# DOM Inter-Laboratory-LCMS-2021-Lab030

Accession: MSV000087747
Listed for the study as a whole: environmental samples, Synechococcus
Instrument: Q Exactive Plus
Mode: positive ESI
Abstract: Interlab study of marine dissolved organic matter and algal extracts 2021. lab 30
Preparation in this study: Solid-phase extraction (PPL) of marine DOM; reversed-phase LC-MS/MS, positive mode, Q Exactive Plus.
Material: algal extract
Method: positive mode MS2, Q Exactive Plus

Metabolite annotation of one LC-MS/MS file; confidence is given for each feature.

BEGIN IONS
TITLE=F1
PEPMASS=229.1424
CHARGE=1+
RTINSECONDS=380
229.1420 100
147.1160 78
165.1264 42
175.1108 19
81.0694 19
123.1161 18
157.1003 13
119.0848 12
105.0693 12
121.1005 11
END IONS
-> Assigned ions: 165.1264 C11H17O+, 147.1160 C11H15+. C12H20O4, seen as [M+H]+: FA 12:2;O2.

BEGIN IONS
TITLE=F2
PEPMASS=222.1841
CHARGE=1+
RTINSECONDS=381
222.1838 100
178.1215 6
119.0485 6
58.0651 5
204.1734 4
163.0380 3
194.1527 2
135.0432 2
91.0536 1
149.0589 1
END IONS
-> Fragments: 178.1215 C11H16NO+, 119.0485 C8H7O+. Ion formula C14H24NO+; adduct and structure open.

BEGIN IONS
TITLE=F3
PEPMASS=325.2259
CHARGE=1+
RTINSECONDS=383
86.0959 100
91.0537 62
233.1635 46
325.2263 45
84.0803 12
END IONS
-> The precursor loses C7H8 (toluene) to 233.1635. Marker ions: 91.0537 benzyl/tropylium. Putatively Denatonium (C21H29N2O, [M]+): CC[N+](CC)(CC(=O)Nc1c(C)cccc1C)Cc1ccccc1

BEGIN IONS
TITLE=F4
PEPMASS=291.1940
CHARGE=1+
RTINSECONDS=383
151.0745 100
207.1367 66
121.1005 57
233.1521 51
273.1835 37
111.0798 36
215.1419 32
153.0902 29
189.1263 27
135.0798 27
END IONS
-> Fragment formulas: 233.1521 C15H21O2+, 207.1367 C13H19O2+, 151.0745 C9H11O2+, 121.1005 C9H13+. Ion formula C18H27O3+; adduct and structure open.

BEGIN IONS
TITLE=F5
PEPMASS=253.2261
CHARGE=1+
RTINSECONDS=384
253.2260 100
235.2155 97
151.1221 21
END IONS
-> Fragment formulas: 235.2155 C15H27N2+, 151.1221 C9H15N2+. C15H29N2O+; most likely C15H28N2O as [M+H]+. No structure assigned.

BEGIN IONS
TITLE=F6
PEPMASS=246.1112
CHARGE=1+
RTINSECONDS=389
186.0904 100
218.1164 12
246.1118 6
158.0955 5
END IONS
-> Fragment formulas: 218.1164 C13H16NO2+, 186.0904 C12H12NO+. Ion formula C14H16NO3+; adduct and structure open.

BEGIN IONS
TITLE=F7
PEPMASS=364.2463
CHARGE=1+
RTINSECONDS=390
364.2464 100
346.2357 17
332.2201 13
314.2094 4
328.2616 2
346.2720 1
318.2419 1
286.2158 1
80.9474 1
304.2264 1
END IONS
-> Main product ions: 346.2357 C21H32NO3+, 332.2201 C20H30NO3+. C21H34NO4+; most likely C21H33NO4 as [M+H]+. No structure assigned.
Structure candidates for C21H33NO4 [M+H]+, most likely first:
  0.06 CCN1CC2CCC(OC)C34C2CC(C13)C1(O)CC(O)C2CC4C1C2O (in silico)
  0.05 COC1CC2(O)C3CC4C5(C)CCC(O)C4(C4CC1C(O)C42)C3N(C)C5 (in silico)
  0.89 something else

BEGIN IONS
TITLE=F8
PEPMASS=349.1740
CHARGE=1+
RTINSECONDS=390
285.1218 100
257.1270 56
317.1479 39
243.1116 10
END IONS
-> Fragments: 317.1479 C17H21N2O4+, 285.1218 C16H17N2O3+, 257.1270 C15H17N2O2+, 243.1116 C14H15N2O2+. C18H25N2O5+; most likely C18H24N2O5 as [M+H]+. No structure assigned.

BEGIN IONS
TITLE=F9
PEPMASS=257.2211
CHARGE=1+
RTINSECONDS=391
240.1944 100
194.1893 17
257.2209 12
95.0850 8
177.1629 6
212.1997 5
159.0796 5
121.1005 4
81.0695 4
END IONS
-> Fragment formulas: 240.1944 C14H26NO2+, 194.1893 C13H24N+, 95.0850 C7H11+. C14H29N2O2+; most likely C14H28N2O2 as [M+H]+. No structure assigned. Class: Fatty Acyls.
Structure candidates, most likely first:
  0.44 tetradecanediamide, NC(=O)CCCCCCCCCCCCC(N)=O as [M+H]+
  0.07 13-cyanotridecanoic acid, N#CCCCCCCCCCCCCC(=O)O as [M+NH4]+
  0.49 something else

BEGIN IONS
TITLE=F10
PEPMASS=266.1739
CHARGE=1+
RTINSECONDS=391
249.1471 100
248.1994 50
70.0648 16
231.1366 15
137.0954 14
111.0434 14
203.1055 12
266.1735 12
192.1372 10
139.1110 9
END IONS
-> Fragments: 249.1471 C15H21O3+, 231.1366 C15H19O2+, 203.1055 C13H15O2+, 192.1372 C12H18NO+, 137.0954 C9H13O+, 111.0434 C6H7O2+. C15H24NO3+; most likely C15H20O3 as [M+NH4]+. No structure assigned.

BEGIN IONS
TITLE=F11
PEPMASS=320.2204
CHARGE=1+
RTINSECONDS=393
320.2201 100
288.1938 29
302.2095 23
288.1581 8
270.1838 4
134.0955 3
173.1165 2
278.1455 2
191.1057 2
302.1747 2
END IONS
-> Fragments: 302.2095 C19H28NO2+, 288.1938 C18H26NO2+, 270.1838 C18H24NO+. C19H30NO3+; most likely C19H29NO3 as [M+H]+. No structure assigned.

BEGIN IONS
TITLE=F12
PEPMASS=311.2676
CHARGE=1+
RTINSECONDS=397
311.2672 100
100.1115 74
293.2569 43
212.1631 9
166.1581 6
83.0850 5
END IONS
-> Fragments: 293.2569 C18H33N2O+, 100.1115 C6H14N+. Ion formula C18H35N2O2+; adduct and structure open.

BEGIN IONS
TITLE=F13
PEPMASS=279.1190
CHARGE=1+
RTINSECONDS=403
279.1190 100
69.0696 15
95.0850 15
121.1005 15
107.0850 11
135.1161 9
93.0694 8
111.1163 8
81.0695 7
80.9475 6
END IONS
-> Ion formula C13H20NaO5+; adduct and structure open. This ion alone may not settle the call.

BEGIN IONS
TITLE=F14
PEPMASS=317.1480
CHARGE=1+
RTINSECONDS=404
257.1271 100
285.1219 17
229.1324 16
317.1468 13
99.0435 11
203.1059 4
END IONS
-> Peaks explained: 285.1219 C16H17N2O3+, 257.1271 C15H17N2O2+. Ion formula C17H21N2O4+; adduct and structure open.

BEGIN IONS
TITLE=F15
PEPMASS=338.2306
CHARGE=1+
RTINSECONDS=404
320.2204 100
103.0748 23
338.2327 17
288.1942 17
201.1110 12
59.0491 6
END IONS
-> Fragments: 320.2204 C19H30NO3+, 288.1942 C18H26NO2+, 201.1110 C10H17O4+, 103.0748 C5H11O2+. C19H32NO4+; most likely C19H31NO4 as [M+H]+. No structure assigned.
Structure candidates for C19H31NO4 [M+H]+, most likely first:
  0.46 CCCCCC(O)C=Cc1ocnc1CCCCCCC(=O)OC
  0.05 COC(=O)CCCCC(O)CCCCCCc1ccc(O)c(C)n1 (in silico)
  0.49 something else

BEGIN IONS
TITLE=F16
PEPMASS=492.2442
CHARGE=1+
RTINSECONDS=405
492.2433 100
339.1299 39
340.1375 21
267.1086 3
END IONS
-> Ion formula C26H35N3NaO5+; adduct and structure open. This ion alone may not settle the call.

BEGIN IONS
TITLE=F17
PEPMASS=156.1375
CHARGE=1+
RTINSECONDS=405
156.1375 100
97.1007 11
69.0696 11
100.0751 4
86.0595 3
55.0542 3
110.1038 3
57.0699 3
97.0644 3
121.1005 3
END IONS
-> Assigned ions: 100.0751 C5H10NO+, 97.1007 C7H13+, 69.0696 C5H9+. Ion formula C9H18NO+; adduct and structure open.

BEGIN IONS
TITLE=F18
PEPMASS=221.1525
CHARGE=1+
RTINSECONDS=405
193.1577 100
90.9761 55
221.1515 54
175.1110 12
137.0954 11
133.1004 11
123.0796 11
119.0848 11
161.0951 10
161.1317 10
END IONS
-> Peaks explained: 193.1577 C13H21O+, 175.1110 C12H15O+. Ion formula C14H21O2+; adduct and structure open.

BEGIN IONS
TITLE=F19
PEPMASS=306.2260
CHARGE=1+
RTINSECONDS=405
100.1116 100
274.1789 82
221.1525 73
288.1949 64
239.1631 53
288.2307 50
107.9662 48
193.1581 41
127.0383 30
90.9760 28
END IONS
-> Ion formula C15H32NO5+; adduct and structure open. This ion alone may not settle the call.

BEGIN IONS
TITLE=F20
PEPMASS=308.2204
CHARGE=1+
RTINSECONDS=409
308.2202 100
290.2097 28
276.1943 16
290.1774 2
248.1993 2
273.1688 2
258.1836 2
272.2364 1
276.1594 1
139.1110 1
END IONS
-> Peaks explained: 290.2097 C18H28NO2+, 276.1943 C17H26NO2+, 258.1836 C17H24NO+, 248.1993 C16H26NO+, 139.1110 C9H15O+. C18H30NO3+; most likely C18H29NO3 as [M+H]+. No structure assigned.

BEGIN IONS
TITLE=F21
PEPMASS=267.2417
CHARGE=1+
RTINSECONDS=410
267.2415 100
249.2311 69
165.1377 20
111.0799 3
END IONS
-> Ion formula C16H31N2O+; adduct and structure open.

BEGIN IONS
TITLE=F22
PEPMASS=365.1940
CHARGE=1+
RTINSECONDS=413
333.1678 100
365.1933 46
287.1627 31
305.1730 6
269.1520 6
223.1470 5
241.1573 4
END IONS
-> Assigned ions: 333.1678 C19H25O5+, 305.1730 C18H25O4+, 287.1627 C18H23O3+, 269.1520 C18H21O2+, 241.1573 C17H21O+, 223.1470 C17H19+. C20H29O6+; most likely C20H28O6 as [M+H]+. No structure assigned.

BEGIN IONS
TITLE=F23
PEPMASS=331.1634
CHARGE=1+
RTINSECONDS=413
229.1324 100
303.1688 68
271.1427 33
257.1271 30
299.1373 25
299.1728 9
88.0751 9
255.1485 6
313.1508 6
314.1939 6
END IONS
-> Main product ions: 303.1688 C17H23N2O3+, 229.1324 C14H17N2O+. C18H23N2O4+; most likely C18H22N2O4 as [M+H]+. No structure assigned.
Structure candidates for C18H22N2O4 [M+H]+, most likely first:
  0.30 CCC1=C(C)C(=O)NC1=Cc1[nH]c(C=O)c(CCC(=O)OC)c1C
  0.05 CCC1=C(C)C(=Cc2[nH]c(C=O)c(CCC(=O)OC)c2C)NC1=O
  0.65 something else

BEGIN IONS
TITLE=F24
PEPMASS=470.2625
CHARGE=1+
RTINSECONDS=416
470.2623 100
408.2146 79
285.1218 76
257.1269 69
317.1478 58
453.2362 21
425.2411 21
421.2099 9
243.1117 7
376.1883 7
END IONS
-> Assigned ions: 408.2146 C25H30NO4+, 285.1218 C16H17N2O3+, 257.1269 C15H17N2O2+. Ion formula C26H36N3O5+; adduct and structure open.

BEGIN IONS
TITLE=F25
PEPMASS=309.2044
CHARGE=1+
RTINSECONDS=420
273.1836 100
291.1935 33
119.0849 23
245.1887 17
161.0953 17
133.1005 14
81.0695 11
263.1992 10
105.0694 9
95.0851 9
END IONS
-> Peaks explained: 291.1935 C18H27O3+, 273.1836 C18H25O2+, 245.1887 C17H25O+, 161.0953 C11H13O+, 133.1005 C10H13+, 119.0849 C9H11+. Ion formula C18H29O4+; adduct and structure open.

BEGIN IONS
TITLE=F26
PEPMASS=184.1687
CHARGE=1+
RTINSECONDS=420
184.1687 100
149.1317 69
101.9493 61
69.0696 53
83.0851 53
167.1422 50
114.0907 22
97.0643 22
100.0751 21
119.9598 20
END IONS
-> Main product ions: 167.1422 C11H19O+, 149.1317 C11H17+, 83.0851 C6H11+, 69.0696 C5H9+. Ion formula C11H22NO+; adduct and structure open.
Structure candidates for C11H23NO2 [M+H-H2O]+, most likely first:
  0.23 3-hydroxyundecanamide, CCCCCCCCC(O)CC(N)=O
  0.77 something else

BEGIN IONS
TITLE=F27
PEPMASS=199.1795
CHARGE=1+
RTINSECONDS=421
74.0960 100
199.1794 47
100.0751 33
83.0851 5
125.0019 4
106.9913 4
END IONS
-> Main product ions: 100.0751 C5H10NO+, 83.0851 C6H11+, 74.0960 C4H12N+. C11H23N2O+; most likely C11H22N2O as [M+H]+. No structure assigned.
Structure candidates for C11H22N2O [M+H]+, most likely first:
  0.45 3-cyclohexyl-1,1-diethylurea, CCN(CC)C(=O)NC1CCCCC1
  0.55 something else

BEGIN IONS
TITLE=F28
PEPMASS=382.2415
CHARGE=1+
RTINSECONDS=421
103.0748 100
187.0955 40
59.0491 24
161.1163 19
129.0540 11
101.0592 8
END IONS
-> Peaks explained: 187.0955 C9H15O4+, 103.0748 C5H11O2+, 59.0491 C3H7O+. C17H36NO8+; most likely C17H32O8 as [M+NH4]+. No structure assigned.

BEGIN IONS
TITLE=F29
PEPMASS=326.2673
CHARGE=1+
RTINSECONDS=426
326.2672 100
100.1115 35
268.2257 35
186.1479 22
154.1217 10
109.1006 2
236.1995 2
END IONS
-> Assigned ions: 268.2257 C16H30NO2+, 186.1479 C10H20NO2+, 154.1217 C9H16NO+, 100.1115 C6H14N+. Ion formula C19H36NO3+; adduct and structure open.

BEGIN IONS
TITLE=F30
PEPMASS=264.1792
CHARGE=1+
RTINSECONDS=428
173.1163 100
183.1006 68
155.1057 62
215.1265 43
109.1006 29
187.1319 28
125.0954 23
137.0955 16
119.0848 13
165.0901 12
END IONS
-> Main product ions: 215.1265 C11H19O4+, 187.1319 C10H19O3+, 183.1006 C10H15O3+, 173.1163 C9H17O3+, 155.1057 C9H15O2+, 109.1006 C8H13+. C12H26NO5+; most likely C12H22O5 as [M+NH4]+. No structure assigned.
Structure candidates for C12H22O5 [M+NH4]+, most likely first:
  0.45 dimethyl 2-hydroxydecanedioate, COC(=O)CCCCCCCC(O)C(=O)OC
  0.04 dimethyl 2-methoxynonanedioate, COC(=O)CCCCCCC(OC)C(=O)OC
  0.51 something else

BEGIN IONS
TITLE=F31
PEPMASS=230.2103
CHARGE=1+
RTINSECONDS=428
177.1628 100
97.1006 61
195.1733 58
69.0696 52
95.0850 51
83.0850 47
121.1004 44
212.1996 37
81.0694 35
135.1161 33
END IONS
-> Peaks explained: 177.1628 C13H21+, 97.1006 C7H13+. Ion formula C13H28NO2+; adduct and structure open.

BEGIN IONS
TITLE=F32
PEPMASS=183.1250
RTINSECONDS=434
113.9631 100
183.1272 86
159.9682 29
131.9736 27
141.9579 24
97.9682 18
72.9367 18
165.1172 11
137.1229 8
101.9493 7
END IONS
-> Unknown.

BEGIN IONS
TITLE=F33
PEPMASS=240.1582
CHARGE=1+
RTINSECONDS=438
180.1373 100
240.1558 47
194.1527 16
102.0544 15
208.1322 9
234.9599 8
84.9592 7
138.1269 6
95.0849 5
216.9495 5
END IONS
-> Fragment formulas: 208.1322 C12H18NO2+, 194.1527 C12H20NO+, 180.1373 C11H18NO+, 138.1269 C9H16N+, 102.0544 C4H8NO2+, 95.0849 C7H11+. Ion formula C13H22NO3+; adduct and structure open.

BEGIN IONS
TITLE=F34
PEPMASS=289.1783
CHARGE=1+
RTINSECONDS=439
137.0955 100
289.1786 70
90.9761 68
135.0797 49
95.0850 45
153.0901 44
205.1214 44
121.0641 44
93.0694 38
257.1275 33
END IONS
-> Peaks explained: 153.0901 C9H13O2+, 137.0955 C9H13O+, 135.0797 C9H11O+, 95.0850 C7H11+. Ion formula C18H25O3+; adduct and structure open.

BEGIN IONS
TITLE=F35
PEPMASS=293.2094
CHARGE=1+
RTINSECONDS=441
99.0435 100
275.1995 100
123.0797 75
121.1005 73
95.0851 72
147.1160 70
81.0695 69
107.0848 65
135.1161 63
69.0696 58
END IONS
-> Fragment formulas: 275.1995 C18H27O2+, 147.1160 C11H15+, 123.0797 C8H11O+, 121.1005 C9H13+, 99.0435 C5H7O2+, 95.0851 C7H11+. Ion formula C18H29O3+; adduct and structure open.

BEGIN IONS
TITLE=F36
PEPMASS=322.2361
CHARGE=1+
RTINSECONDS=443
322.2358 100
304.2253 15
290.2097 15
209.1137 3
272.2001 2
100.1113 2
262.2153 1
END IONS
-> Main product ions: 304.2253 C19H30NO2+, 290.2097 C18H28NO2+, 272.2001 C18H26NO+. C19H32NO3+; most likely C19H31NO3 as [M+H]+. No structure assigned.

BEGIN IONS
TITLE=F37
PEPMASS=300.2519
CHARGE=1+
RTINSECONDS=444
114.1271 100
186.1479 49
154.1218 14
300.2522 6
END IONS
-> Fragments: 186.1479 C10H20NO2+, 154.1218 C9H16NO+, 114.1271 C7H16N+. Ion formula probably C17H34NO3+.

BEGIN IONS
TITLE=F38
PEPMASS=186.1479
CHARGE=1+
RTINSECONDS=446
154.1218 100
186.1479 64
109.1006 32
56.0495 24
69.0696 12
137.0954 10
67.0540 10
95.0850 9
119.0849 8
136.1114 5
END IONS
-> Main product ions: 154.1218 C9H16NO+, 109.1006 C8H13+, 56.0495 C3H6N+. Ion formula C10H20NO2+; adduct and structure open. Co-elutes with F37, which gives this ion as a fragment: possibly formed in the source.
